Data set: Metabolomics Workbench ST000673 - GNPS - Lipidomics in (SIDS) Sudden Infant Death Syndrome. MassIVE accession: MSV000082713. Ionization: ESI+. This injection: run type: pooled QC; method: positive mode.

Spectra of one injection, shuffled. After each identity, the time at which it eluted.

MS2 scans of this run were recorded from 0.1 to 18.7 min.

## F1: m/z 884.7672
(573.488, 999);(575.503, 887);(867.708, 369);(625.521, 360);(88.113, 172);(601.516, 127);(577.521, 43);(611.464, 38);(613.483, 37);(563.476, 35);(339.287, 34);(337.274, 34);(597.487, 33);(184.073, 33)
Composition C56H102NO6+; not identified further. Class: Glycerolipids. Eluted at 9.5 min.
Peak formulas, by exact mass: 625.521 C41H69O4+; 577.521 C37H69O4+; 575.503 C37H67O4+; 573.488 C37H65O4+

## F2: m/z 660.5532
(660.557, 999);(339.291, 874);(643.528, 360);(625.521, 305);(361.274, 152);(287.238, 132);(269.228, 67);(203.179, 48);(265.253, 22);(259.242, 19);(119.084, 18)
Composition C41H74NO5+; not identified further. Class: Glycerolipids. Eluted at 7.6 min.
Peak formulas, by exact mass: 660.557 C41H74NO5+ precursor; 643.528 C41H71O5+ loss of NH3; 625.521 C41H69O4+ loss of H2O + NH3; 361.274 C23H37O3+; 339.291 C21H39O3+; 287.238 C20H31O+; 269.228 C20H29+

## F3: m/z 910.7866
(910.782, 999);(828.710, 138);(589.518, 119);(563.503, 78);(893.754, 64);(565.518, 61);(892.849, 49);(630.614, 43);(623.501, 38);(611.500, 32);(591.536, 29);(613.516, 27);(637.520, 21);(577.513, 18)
Composition C58H104NO6+; not identified further. Class: Glycerolipids. Eluted at 10.3 min.
Peak formulas, by exact mass: 910.782 C58H104NO6+ precursor; 828.710 C52H94NO6+ loss of C6H10; 637.520 C42H69O4+; 630.614 C46H78+•; 591.536 C38H71O4+; 589.518 C38H69O4+; 565.518 C36H69O4+; 563.503 C36H67O4+

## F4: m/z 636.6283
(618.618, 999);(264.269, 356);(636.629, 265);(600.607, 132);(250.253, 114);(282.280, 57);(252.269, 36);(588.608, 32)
[M+H]+ of Cer 41:1;O2, C41H81NO3 (rule-based lipid annotation). Eluted at 8.7 min.
Peak formulas, by exact mass: 636.629 C41H82NO3+ precursor; 618.618 C41H80NO2+ loss of H2O; 600.607 C41H78NO+ loss of 2 H2O; 282.280 C18H36NO+; 264.269 C18H34N+; 250.253 C17H32N+

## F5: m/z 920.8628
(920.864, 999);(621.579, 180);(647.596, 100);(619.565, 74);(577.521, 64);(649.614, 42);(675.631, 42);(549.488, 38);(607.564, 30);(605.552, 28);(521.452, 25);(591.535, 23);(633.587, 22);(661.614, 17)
[M+NH4]+ of TG 55:1, C58H110O6 (rule-based lipid annotation). Eluted at 11.1 min.
Peak formulas, by exact mass: 920.864 C58H114NO6+ precursor; 675.631 C44H83O4+; 661.614 C43H81O4+; 649.614 C42H81O4+; 647.596 C42H79O4+; 619.565 C40H75O4+; 605.552 C39H73O4+; 591.535 C38H71O4+; 577.521 C37H69O4+; 549.488 C35H65O4+

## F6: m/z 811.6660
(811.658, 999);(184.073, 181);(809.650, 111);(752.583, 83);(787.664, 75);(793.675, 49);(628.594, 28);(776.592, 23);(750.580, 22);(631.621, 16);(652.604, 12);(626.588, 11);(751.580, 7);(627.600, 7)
Lipid: SM 42:3;O2 (C47H91N2O6P, [M+H]+). Only the total of carbons and double bonds is known. Eluted at 7.9 min.
Peak formulas, by exact mass: 652.604 C44H78NO2+; 631.621 C46H79+; 626.588 C42H76NO2+; 184.073 C5H15NO4P+

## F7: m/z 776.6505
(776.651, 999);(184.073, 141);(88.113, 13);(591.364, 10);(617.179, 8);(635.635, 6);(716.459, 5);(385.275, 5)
ether phosphatidylcholine; PC O-36:0; C44H90NO7P; [M+H]+. Eluted at 8.6 min.
Peak formulas, by exact mass: 776.651 C44H91NO7P+ precursor; 635.635 C42H83O3+; 184.073 C5H15NO4P+; 88.113 C5H14N+

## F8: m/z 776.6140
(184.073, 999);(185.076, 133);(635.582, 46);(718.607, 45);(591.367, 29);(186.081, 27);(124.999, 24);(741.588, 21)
Level 3: PC 35:0 | C43H86NO8P | [M+H]+. Only the total of carbons and double bonds is known. Eluted at 7.9 min.
Peak formulas, by exact mass: 184.073 C5H15NO4P+

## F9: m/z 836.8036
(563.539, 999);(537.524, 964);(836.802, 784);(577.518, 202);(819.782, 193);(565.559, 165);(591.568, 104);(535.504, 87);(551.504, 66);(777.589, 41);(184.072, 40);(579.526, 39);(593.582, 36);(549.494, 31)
[M+NH4]+ of C53H102O5. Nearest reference: TG O-50:1; the fit is partial. Belongs to ether triacylglycerol. Eluted at 11.0 min.
Peak formulas, by exact mass: 836.802 C53H106NO5+ precursor; 819.782 C53H103O5+ loss of NH3; 565.559 C37H73O3+; 563.539 C37H71O3+; 551.504 C35H67O4+; 537.524 C35H69O3+

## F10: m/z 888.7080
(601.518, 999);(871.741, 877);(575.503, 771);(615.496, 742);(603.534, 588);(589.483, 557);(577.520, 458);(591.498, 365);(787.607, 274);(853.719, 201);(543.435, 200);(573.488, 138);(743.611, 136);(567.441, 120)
Best ion formula, uncertain: C57H94NO6+. Eluted at 9.5 min.
Peak formulas, by exact mass: 743.611 C54H79O+; 615.496 C39H67O5+; 603.534 C39H71O4+; 601.518 C39H69O4+; 591.498 C37H67O5+; 589.483 C37H65O5+; 577.520 C37H69O4+; 575.503 C37H67O4+; 573.488 C37H65O4+; 567.441 C37H59O4+

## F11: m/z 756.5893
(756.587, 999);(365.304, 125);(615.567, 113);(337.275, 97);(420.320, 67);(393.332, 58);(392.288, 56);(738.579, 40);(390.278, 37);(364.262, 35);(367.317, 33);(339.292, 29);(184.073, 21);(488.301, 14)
Composition C43H83NO7P+; not identified further. Class: Glycerophospholipids. Eluted at 7.8 min.
Peak formulas, by exact mass: 756.587 C43H83NO7P+ precursor; 738.579 C43H81NO6P+ loss of H2O; 365.304 C23H41O3+; 364.262 C18H39NO4P+; 339.292 C21H39O3+; 337.275 C21H37O3+; 184.073 C9H12O4+•

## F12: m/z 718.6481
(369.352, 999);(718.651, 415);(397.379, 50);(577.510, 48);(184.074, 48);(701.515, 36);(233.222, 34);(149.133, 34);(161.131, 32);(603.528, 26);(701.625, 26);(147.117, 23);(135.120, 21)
Fragments are those of a cholesteryl ester. Mass fits CE 22:4, C49H80O2, as [M+NH4]+. Eluted at 10.8 min.
Peak formulas, by exact mass: 718.651 C49H84NO2+ precursor; 369.352 C27H45+

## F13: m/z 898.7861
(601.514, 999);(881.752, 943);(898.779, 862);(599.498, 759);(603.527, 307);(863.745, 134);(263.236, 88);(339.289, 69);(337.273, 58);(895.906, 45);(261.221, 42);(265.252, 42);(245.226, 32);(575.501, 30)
Level 4: C57H104NO6+. Eluted at 10.2 min.
Peak formulas, by exact mass: 898.779 C57H104NO6+ precursor; 339.289 C21H39O3+; 337.273 C21H37O3+; 265.252 C18H33O+; 263.236 C18H31O+; 261.221 C18H29O+

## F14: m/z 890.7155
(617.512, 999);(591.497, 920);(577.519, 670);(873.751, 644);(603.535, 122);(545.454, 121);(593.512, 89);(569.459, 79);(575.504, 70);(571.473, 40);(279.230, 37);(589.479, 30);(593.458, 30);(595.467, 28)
Best ion formula, uncertain: C57H96NO6+. Eluted at 9.5 min.
Peak formulas, by exact mass: 617.512 C39H69O5+; 603.535 C39H71O4+; 593.512 C37H69O5+; 591.497 C37H67O5+; 577.519 C37H69O4+; 575.504 C37H67O4+; 571.473 C37H63O4+; 569.459 C37H61O4+

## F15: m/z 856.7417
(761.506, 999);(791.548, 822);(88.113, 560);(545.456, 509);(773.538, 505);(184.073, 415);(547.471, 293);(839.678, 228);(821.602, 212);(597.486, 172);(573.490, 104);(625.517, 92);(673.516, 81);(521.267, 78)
Level 4: C54H98NO6+. Eluted at 9.2 min.
Peak formulas, by exact mass: 597.486 C39H65O4+; 573.490 C37H65O4+; 547.471 C35H63O4+; 545.456 C35H61O4+; 184.073 C9H12O4+•; 88.113 C5H14N+

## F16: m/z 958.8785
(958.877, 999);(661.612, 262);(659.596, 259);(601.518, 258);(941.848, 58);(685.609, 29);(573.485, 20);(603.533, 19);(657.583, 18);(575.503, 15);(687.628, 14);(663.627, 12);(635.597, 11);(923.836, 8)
Composition C61H116NO6+; not identified further. Class: Glycerolipids. Eluted at 11.1 min.
Peak formulas, by exact mass: 958.877 C61H116NO6+ precursor; 687.628 C45H83O4+; 663.627 C43H83O4+; 661.612 C43H81O4+; 659.596 C43H79O4+; 657.583 C43H77O4+; 635.597 C41H79O4+; 603.533 C39H71O4+; 601.518 C39H69O4+; 575.503 C37H67O4+

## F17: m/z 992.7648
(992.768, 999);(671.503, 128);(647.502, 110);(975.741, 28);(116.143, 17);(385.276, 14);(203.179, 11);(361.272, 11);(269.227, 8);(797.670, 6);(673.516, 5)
Composition C65H102NO6+; not identified further. Class: Glycerolipids. Eluted at 9.8 min.
Peak formulas, by exact mass: 992.768 C65H102NO6+ precursor; 975.741 C65H99O6+ loss of NH3; 671.503 C45H67O4+; 647.502 C43H67O4+; 385.276 C25H37O3+; 269.227 C20H29+; 203.179 C15H23+

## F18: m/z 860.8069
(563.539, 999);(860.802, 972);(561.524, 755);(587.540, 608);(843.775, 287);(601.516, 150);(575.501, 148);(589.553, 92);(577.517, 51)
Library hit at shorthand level: TG O-52:3 | C55H102O5 | [M+NH4]+. (ether triacylglycerol). Eluted at 10.7 min.
Peak formulas, by exact mass: 860.802 C55H106NO5+ precursor; 563.539 C37H71O3+; 561.524 C37H69O3+

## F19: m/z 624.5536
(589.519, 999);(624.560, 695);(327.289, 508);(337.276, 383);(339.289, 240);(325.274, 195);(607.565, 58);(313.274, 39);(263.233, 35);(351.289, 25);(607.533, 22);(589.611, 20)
Level 3: DG 35:2 | C38H70O5 | [M+NH4]+. Eluted at 7.8 min.
Peak formulas, by exact mass: 624.560 C38H74NO5+ precursor; 589.519 C38H69O4+ loss of H2O + NH3; 339.289 C21H39O3+; 337.276 C21H37O3+; 327.289 C20H39O3+; 325.274 C20H37O3+

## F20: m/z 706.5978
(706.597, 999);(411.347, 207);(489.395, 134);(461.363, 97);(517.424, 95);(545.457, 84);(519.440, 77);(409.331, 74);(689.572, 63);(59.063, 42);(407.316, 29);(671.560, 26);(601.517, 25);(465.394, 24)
triacylglycerol; TG 40:3; C43H76O6; [M+NH4]+. Eluted at 8.6 min.
Peak formulas, by exact mass: 706.597 C43H80NO6+ precursor; 689.572 C43H77O6+ loss of NH3; 671.560 C43H75O5+ loss of H2O + NH3; 545.457 C35H61O4+; 519.440 C33H59O4+; 517.424 C33H57O4+; 489.395 C31H53O4+; 465.394 C29H53O4+; 461.363 C29H49O4+; 411.347 C25H47O4+; 409.331 C25H45O4+; 407.316 C25H43O4+

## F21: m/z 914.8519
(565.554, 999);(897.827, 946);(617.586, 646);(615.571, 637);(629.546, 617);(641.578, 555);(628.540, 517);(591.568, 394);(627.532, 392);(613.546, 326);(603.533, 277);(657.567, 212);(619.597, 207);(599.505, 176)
Composition C59H112NO5+; not identified further. This ion alone may not settle the call. Eluted at 11.0 min.
Peak formulas, by exact mass: 897.827 C59H109O5+ loss of NH3; 657.567 C42H75NO4+•; 641.578 C42H75NO3+•; 628.540 C41H72O4+•; 617.586 C41H77O3+; 615.571 C41H75O3+; 613.546 C40H71NO3+•; 603.533 C39H71O4+; 565.554 C37H73O3+
